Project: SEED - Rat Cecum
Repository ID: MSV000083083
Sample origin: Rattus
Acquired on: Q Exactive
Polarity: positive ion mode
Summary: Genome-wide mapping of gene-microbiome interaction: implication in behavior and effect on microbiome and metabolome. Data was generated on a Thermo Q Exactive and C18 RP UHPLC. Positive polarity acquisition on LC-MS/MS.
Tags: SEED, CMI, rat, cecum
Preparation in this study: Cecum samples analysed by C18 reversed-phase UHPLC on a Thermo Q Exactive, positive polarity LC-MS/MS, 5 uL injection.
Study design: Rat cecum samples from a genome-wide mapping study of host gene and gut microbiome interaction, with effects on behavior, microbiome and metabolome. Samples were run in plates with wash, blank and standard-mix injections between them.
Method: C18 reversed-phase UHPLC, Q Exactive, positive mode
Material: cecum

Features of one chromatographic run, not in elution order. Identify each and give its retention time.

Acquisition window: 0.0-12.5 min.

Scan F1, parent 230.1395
++++ [> 50 %]	230.141 [C12H16N5+ (precursor)]
+++ [15–50 %]	148.087 [C8H10N3+ (C4H6N2 lost)]
++ [4–15 %]	149.083 [C7H9N4+ (C5H7N lost)]; 189.113 [C10H13N4+ (C2H3N lost)]; 211.127; 213.114 [C12H13N4+ (NH3 lost)]
+ [≤ 4 %]	58.066 [C3H8N+]; 69.070 [C5H9+]; 107.061 [C6H7N2+]; 124.087 [C6H10N3+]; 147.091 [C9H11N2+ (C3H5N3 lost)]; 149.071; 173.082 [C9H9N4+ (C3H7N lost)]; 174.982; 187.099; 188.119 [C11H14N3+ (CH2N2 lost)]; 190.097; 212.127
What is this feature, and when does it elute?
Ion formula C12H16N5+; adduct and structure open. Likely class: Diazines. It comes off at 11.8 min.

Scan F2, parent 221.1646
++++ [> 50 %]	221.165 [C13H21N2O+ (precursor)]
+++ [15–50 %]	162.128 [C11H16N+ (C2H5NO lost)]
++ [4–15 %]	87.977; 120.081 [C8H10N+]
+ [≤ 4 %]	122.096 [C8H12N+ (C5H9NO lost)]
What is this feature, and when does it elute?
Ion formula C13H21N2O+; adduct and structure open. It comes off at 11.7 min.

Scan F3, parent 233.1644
++++ [> 50 %]	233.165 [C14H21N2O+ (precursor)]
+++ [15–50 %]	174.128 [C12H16N+ (C2H5NO lost)]
++ [4–15 %]	148.112 [C10H14N+ (C4H7NO lost)]; 162.128 [C11H16N+ (C3H5NO lost)]
+ [≤ 4 %]	70.914; 80.026 [C5H4O+•]; 141.154
Annotation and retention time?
Ion formula C14H21N2O+; adduct and structure open. It comes off at 9.5 min.

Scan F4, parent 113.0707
++++ [> 50 %]	113.071 [C5H9N2O+ (precursor)]
+++ [15–50 %]	59.061 [C2H7N2+ (C3H2O lost)]; 69.045 [C3H5N2+ (C2H4O lost)]; 72.937
++ [4–15 %]	70.065 [C4H8N+ (HNCO lost)]; 72.081; 83.060 [C4H7N2+ (CH2O lost)]; 90.948
+ [≤ 4 %]	71.061 [C3H7N2+ (C2H2O lost)]; 71.069; 71.929; 96.081
Which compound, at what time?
C5H9N2O+; most likely C5H8N2O as [M+H]+. No structure assigned. It comes off at 11.8 min.
Possible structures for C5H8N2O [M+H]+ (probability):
- OCCn1ccnc1: 0.18
- other: 0.82

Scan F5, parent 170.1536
++++ [> 50 %]	128.143 [C8H18N+ (C2H2O lost)]; 170.154 [C10H20NO+ (precursor)]
+++ [15–50 %]	60.045 [C2H6NO+]; 69.070 [C5H9+]; 111.117 [C8H15+ (C2H5NO lost)]
++ [4–15 %]	128.951; 129.146; 146.961
Annotation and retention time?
Ion formula C10H20NO+; adduct and structure open. It comes off at 11.8 min.

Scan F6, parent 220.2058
++++ [> 50 %]	220.206 [C15H26N+ (precursor)]
++ [4–15 %]	162.128 [C11H16N+ (C4H10 lost)]
+ [≤ 4 %]	59.041; 148.112 [C10H14N+ (C5H12 lost)]; 155.933
Which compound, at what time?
Ion formula C15H26N+; adduct and structure open. It comes off at 9.7 min.

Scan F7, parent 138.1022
++++ [> 50 %]	138.102 [C7H12N3+ (precursor)]
++ [4–15 %]	97.076 [C5H9N2+ (C2H3N lost)]
+ [≤ 4 %]	56.050 [C3H6N+ (C4H6N2 lost)]; 56.943; 57.045 [C2H5N2+ (C5H7N lost)]; 72.937; 80.049 [C5H6N+ (C2H6N2 lost)]; 83.060 [C4H7N2+ (C3H5N lost)]; 90.947; 94.065 [C6H8N+ (CH4N2 lost)]; 95.060 [C5H7N2+ (C2H5N lost)]; 96.081 [C6H10N+ (CH2N2 lost)]; 98.060; 98.071 [C4H8N3+ (C3H4 lost)]; 98.096 [C6H12N+ (CN2 lost)]; 110.071 [C5H8N3+ (C2H4 lost)]; 113.964; 121.076 [C7H9N2+ (NH3 lost)]; 123.078
What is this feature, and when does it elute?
Ion formula C7H12N3+; adduct and structure open. It comes off at 11.8 min.

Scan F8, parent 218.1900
++++ [> 50 %]	218.190 [C15H24N+ (precursor)]
++ [4–15 %]	148.112 [C10H14N+ (C5H10 lost)]; 153.936; 174.127 [C12H16N+ (C3H8 lost)]; 176.143 [C12H18N+ (C3H6 lost)]
+ [≤ 4 %]	72.081 [C4H10N+]; 89.117; 134.096 [C9H12N+ (C6H12 lost)]; 135.926; 160.112 [C11H14N+ (C4H10 lost)]
Annotation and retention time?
Best ion formula, uncertain: C15H24N+. It comes off at 9.3 min.
Possible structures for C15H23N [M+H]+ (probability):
- 3,5,5,8,8-pentamethyl-6,7-dihydronaphthalen-2-amine, Cc1cc2c(cc1N)C(C)(C)CCC2(C)C: 0.21
- Myrmicarin 217, CCCc1c(CC)c2n3c1CCC3CCC2: 0.15
- other: 0.64

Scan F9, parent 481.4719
++++ [> 50 %]	226.216 [C14H28NO+]; 282.278 [C18H36NO+]
+++ [15–50 %]	198.185 [C12H24NO+]; 225.233 [C14H29N2+]; 243.243 [C14H31N2O+]; 281.292; 299.305 [C18H39N2O+]
++ [4–15 %]	147.163; 227.220; 254.248 [C16H32NO+]; 310.309 [C20H40NO+]; 481.470 [C30H61N2O2+ (precursor)]
Identity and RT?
C30H61N2O2+; most likely C30H60N2O2 as [M+H]+. No structure assigned. It comes off at 9.8 min.
Possible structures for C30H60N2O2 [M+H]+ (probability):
- CCCCCCCCCCCCCCCC(=O)NCCNC(=O)CCCCCCCCCCC (in silico): 0.18
- other: 0.82

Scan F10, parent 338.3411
++++ [> 50 %]	69.070 [C5H9+]; 83.086 [C6H11+]; 97.101 [C7H13+]; 338.341 [C22H44NO+ (precursor)]
+++ [15–50 %]	55.055 [C4H7+]; 57.070 [C4H9+]; 71.086 [C5H11+]; 81.070 [C6H9+]; 95.085 [C7H11+]; 111.117 [C8H15+]; 121.101 [C9H13+]; 135.116 [C10H15+]; 149.132 [C11H17+]; 303.304 [C22H39+ (H2O + NH3 lost)]; 321.314 [C22H41O+ (NH3 lost)]
++ [4–15 %]	67.054 [C5H7+]; 71.050; 85.101 [C6H13+]; 86.960; 93.070 [C7H9+]; 97.065 [C6H9O+]; 100.075 [C5H10NO+]; 107.086 [C8H11+]; 109.101 [C8H13+]; 111.081 [C7H11O+]; 114.091 [C6H12NO+]; 123.117 [C9H15+]; 128.107 [C7H14NO+]; 137.133 [C10H17+]; 153.128; 249.950
Identity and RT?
FA 22:1 amide, C22H43NO, [M+H]+ (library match). It comes off at 9.0 min.

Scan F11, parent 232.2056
++++ [> 50 %]	232.206 [C16H26N+ (precursor)]
++ [4–15 %]	148.113 [C10H14N+ (C6H12 lost)]; 162.128 [C11H16N+ (C5H10 lost)]; 174.128 [C12H16N+ (C4H10 lost)]; 212.772
+ [≤ 4 %]	78.104; 157.882
Annotation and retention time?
Ion formula C16H26N+; adduct and structure open. It comes off at 9.5 min.
